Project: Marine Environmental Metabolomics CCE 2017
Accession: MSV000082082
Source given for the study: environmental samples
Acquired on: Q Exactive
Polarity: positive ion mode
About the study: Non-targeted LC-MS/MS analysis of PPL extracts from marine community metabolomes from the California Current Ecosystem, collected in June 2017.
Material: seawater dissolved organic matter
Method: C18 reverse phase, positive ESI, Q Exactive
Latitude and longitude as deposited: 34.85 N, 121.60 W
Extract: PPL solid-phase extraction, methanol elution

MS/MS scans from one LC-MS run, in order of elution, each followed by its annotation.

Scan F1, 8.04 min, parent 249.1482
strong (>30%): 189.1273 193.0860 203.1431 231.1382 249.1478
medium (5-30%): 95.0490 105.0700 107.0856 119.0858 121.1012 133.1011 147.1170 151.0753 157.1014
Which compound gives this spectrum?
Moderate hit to Terrecyclic Acid, C=C1C(=O)CC2C3CCC(C(=O)O)C12CC3(C)C; C15H20O3 as [M+H]+. The formula is firmer than the structure. Alternative with the same formula: parthenolide (C=C1C(=O)OC2C1CCC(C)=CCCC1(C)OC21). Compound class: Prenol lipids.
Fragment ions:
- 105.0700 C8H9+
- 107.0856 C8H11+
- 119.0858 C9H11+
- 121.1012 C9H13+
- 147.1170 C11H15+
- 151.0753 C9H11O2+
- 189.1273 C13H17O+
- 193.0860 C11H13O3+
- 203.1431 C14H19O+
- 231.1382 C15H19O2+
- 249.1478 C15H21O3+ precursor

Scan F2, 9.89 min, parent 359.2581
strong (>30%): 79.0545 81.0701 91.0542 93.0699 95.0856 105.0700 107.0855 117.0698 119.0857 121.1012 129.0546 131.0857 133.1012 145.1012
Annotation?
C23H34O3, [M+H]+: Pregnenolone acetate or an isomer (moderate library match). CC(=O)OC1CCC2(C)C(=CCC3C2CCC2(C)C(C(C)=O)CCC32)C1. Belongs to Lipids and lipid-like molecules / Steroids and steroid derivatives.
Fragment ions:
- 79.0545 C6H7+
- 81.0701 C6H9+
- 91.0542 C7H7+
- 93.0699 C7H9+
- 95.0856 C7H11+
- 105.0700 C8H9+
- 107.0855 C8H11+
- 117.0698 C9H9+
- 119.0857 C9H11+
- 121.1012 C9H13+
- 131.0857 C10H11+

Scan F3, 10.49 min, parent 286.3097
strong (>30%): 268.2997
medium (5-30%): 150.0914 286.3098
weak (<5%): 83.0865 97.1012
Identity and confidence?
Level 3: C18H39NO | [M+H]+ | SPB 18:0;O or isomer.
Fragment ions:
- 83.0865 C6H11+
- 97.1012 C7H13+
- 268.2997 C18H38N+
- 286.3098 C18H40NO+ precursor

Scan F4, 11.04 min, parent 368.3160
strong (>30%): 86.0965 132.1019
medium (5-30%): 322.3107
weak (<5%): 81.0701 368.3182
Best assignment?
Lipid FA 16:1 amide of leucine (C22H41NO3, [M+H]+), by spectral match.
Fragment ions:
- 81.0701 C6H9+
- 86.0965 C5H12N+
- 132.1019 C6H14NO2+
- 322.3107 C21H40NO+
- 368.3182 C22H42NO3+ precursor
